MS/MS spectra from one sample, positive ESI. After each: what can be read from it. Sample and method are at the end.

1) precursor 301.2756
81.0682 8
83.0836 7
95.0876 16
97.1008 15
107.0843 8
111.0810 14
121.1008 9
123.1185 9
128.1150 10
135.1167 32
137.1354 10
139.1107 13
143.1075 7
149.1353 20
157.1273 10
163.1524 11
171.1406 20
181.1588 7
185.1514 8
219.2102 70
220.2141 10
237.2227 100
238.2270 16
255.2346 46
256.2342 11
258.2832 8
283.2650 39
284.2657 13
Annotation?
Ion C18H37O3+, likely [M+H]+ of C18H36O3; structure open. It comes off at 9.3 min.
Fragment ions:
97.1008: C7H13+
111.0810: C7H11O+
121.1008: C9H13+
123.1185: C9H15+
135.1167: C10H15+
143.1075: C8H15O2+
219.2102: C16H27+ loss of C2H10O3
237.2227: C16H29O+ loss of C2H8O2
255.2346: C16H31O2+ loss of C2H6O
283.2650: C18H35O2+ loss of H2O
Structure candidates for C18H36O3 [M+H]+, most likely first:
ethyl 10-hydroxyhexadecanoate, CCCCCCC(O)CCCCCCCCC(=O)OCC, p=0.06
ethyl 11-hydroxyhexadecanoate, CCCCCC(O)CCCCCCCCCC(=O)OCC, p=0.05
ethyl 16-hydroxyhexadecanoate, CCOC(=O)CCCCCCCCCCCCCCCO, p=0.04
other, p=0.85

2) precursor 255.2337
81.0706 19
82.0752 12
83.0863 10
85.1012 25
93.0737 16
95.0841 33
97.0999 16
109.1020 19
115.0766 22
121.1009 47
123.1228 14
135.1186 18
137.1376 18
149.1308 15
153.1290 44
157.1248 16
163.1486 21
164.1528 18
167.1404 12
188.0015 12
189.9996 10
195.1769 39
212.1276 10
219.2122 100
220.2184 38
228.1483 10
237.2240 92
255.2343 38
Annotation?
Ion formula C16H31O2+; adduct and structure open. It comes off at 9.5 min.
Fragment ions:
81.0706: C6H9+
83.0863: C6H11+
85.1012: C6H13+
109.1020: C8H13+
115.0766: C6H11O2+
121.1009: C9H13+
135.1186: C10H15+
153.1290: C10H17O+
219.2122: C16H27+ loss of 2 H2O
237.2240: C16H29O+ loss of H2O
255.2343: C16H31O2+ precursor

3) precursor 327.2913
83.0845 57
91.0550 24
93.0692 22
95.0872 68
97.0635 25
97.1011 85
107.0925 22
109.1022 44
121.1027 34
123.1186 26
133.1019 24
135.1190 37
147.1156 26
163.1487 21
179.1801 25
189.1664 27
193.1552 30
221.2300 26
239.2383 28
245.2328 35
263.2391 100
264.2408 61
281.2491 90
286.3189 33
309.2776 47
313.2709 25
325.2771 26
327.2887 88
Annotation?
Ion formula C20H39O3+; adduct and structure open. Class: Fatty Acyls. It comes off at 9.6 min.
Fragment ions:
91.0550: C7H7+
93.0692: C7H9+
95.0872: C7H11+
97.1011: C7H13+
109.1022: C8H13+
121.1027: C9H13+
123.1186: C9H15+
133.1019: C10H13+
163.1487: C12H19+
179.1801: C13H23+
239.2383: C16H31O+ loss of C4H8O2
263.2391: C18H31O+ loss of C2H8O2
281.2491: C18H33O2+ loss of C2H6O
309.2776: C20H37O2+ loss of H2O
327.2887: C20H39O3+ precursor

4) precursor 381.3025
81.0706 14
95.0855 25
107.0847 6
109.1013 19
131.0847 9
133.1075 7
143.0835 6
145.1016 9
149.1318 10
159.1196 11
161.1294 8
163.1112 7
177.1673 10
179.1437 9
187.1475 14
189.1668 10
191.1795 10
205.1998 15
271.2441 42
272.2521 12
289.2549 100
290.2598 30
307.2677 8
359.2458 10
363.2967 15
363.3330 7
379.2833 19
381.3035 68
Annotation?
Ion formula C23H41O4+; adduct and structure open. It comes off at 9.6 min.
Fragment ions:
81.0706: C6H9+
95.0855: C7H11+
107.0847: C8H11+
109.1013: C8H13+
145.1016: C11H13+
149.1318: C11H17+
163.1112: C11H15O+
179.1437: C12H19O+
187.1475: C14H19+
191.1795: C14H23+
271.2441: C20H31+
289.2549: C20H33O+ loss of C3H8O3
381.3035: C23H41O4+ precursor

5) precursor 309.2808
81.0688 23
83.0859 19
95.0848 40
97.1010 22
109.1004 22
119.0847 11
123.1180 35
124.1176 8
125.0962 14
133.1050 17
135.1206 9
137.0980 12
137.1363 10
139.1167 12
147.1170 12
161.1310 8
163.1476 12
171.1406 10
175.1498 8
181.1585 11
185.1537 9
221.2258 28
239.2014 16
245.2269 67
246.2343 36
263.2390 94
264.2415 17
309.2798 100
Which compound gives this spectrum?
Ion formula C20H37O2+; adduct and structure open. It comes off at 9.7 min.
Fragment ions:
83.0859: C6H11+
95.0848: C7H11+
97.1010: C7H13+
109.1004: C8H13+
119.0847: C9H11+
123.1180: C9H15+
125.0962: C8H13O+
137.0980: C9H13O+
147.1170: C11H15+
163.1476: C12H19+
181.1585: C12H21O+
185.1537: C11H21O2+
221.2258: C16H29+ loss of C4H8O2
239.2014: C15H27O2+ loss of C5H10
245.2269: C18H29+ loss of C2H8O2
263.2390: C18H31O+ loss of C2H6O
309.2798: C20H37O2+ precursor

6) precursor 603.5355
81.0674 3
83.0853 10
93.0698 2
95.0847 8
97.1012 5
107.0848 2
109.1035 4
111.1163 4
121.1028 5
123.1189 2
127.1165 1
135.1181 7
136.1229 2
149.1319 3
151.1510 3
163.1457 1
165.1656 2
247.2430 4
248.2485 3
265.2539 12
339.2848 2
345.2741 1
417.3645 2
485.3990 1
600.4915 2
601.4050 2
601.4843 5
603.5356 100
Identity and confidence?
Ion C39H71O4+, likely [M+H-H2O]+ of C39H72O5; structure open. Class: Glycerolipids. It comes off at 9.7 min.
Fragment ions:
83.0853: C6H11+
93.0698: C7H9+
95.0847: C7H11+
97.1012: C7H13+
107.0848: C8H11+
111.1163: C8H15+
121.1028: C9H13+
135.1181: C10H15+
149.1319: C11H17+
165.1656: C12H21+
247.2430: C18H31+
265.2539: C18H33O+
603.5356: C39H71O4+ precursor

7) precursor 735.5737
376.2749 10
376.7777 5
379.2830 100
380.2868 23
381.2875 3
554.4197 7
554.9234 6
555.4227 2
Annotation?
Ion formula C42H80NaO8+; adduct and structure open. Class: Glycerolipids. It comes off at 9.8 min.

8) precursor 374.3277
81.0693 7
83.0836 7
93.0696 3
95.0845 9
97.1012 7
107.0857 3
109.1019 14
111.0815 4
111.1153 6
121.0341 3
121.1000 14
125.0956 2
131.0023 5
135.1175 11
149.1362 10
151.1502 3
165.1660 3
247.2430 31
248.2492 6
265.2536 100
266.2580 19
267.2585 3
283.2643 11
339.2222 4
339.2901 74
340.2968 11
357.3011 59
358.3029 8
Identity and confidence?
Lipid MG 18:1 (C21H40O4, [M+NH4]+); chains and positions are not fixed. It comes off at 9.8 min.
Fragment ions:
81.0693: C6H9+
97.1012: C7H13+
109.1019: C8H13+
135.1175: C10H15+
247.2430: C18H31+
265.2536: C18H33O+
283.2643: C18H35O2+ loss of C3H9NO2
339.2901: C21H39O3+ loss of H2O + NH3
357.3011: C21H41O4+ loss of NH3

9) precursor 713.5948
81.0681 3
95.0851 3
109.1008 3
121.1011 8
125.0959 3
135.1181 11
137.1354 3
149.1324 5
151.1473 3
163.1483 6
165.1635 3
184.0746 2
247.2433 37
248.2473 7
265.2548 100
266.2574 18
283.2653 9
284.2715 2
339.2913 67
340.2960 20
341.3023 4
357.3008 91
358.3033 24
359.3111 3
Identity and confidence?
Ion formula C42H81O8+; adduct and structure open. Class: Glycerolipids. It comes off at 9.8 min.
Fragment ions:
121.1011: C9H13+
135.1181: C10H15+
149.1324: C11H17+
163.1483: C12H19+
247.2433: C18H31+
265.2548: C18H33O+
283.2653: C18H35O2+
339.2913: C21H39O3+
357.3008: C21H41O4+

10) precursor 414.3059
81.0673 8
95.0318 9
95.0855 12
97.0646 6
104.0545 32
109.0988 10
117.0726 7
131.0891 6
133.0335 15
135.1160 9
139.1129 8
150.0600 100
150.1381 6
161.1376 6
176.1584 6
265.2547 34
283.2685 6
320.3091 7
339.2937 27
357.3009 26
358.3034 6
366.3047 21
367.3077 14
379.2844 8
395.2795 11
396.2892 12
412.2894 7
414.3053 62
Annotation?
Ion C23H44NO3S+, likely [M+H]+ of C23H43NO3S; structure open. It comes off at 10.0 min.
Fragment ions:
95.0855: C7H11+
97.0646: C6H9O+
104.0545: C4H10NS+
117.0726: C6H13S+
131.0891: C7H15S+
133.0335: C5H9O2S+
139.1129: C9H15O+
150.0600: C5H12NO2S+
161.1376: C9H21S+
265.2547: C18H33O+
339.2937: C21H39O3+ loss of C2H5NS
366.3047: C22H40NO3+ loss of CH4S
414.3053: C23H44NO3S+ precursor

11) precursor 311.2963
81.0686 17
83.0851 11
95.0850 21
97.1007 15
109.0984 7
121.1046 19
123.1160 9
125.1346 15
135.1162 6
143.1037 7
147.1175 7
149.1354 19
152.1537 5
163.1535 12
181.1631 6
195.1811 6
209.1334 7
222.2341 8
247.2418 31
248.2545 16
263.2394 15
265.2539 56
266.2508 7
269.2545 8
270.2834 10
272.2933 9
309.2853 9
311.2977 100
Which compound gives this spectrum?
Ion formula C20H39O2+; adduct and structure open. May be an in-source fragment. It comes off at 10.2 min.
Fragment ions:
83.0851: C6H11+
95.0850: C7H11+
97.1007: C7H13+
123.1160: C9H15+
135.1162: C10H15+
147.1175: C11H15+
247.2418: C18H31+ loss of C2H8O2
263.2394: C18H31O+ loss of C2H8O
265.2539: C18H33O+ loss of C2H6O
311.2977: C20H39O2+ precursor

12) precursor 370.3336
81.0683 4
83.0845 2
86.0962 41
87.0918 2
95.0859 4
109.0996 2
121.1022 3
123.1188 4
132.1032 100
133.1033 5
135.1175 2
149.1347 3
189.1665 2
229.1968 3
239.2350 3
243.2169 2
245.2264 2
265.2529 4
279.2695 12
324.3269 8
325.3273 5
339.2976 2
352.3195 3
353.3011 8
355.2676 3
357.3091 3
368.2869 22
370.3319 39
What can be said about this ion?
Ion C22H44NO3+, likely [M+H]+ of C22H43NO3; structure open. Class: Carboxylic acids and derivatives. It comes off at 10.3 min.
Fragment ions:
86.0962: C5H12N+
95.0859: C7H11+
132.1032: C6H14NO2+
279.2695: C19H35O+ loss of C3H9NO2
324.3269: C21H42NO+ loss of CH2O2
370.3319: C22H44NO3+ precursor
Structure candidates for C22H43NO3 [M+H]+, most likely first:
Leu-C16:0, CCCCCCCCCCCCCCCC(=O)NC(CC(C)C)C(=O)O, p=0.37
N-Palmitoyl isoleucine, CCCCCCCCCCCCCCCC(=O)NC(C(=O)O)C(C)CC, p=0.15
other, p=0.48

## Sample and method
Source: Mus musculus
Mass spectrometer: maXis
Preparation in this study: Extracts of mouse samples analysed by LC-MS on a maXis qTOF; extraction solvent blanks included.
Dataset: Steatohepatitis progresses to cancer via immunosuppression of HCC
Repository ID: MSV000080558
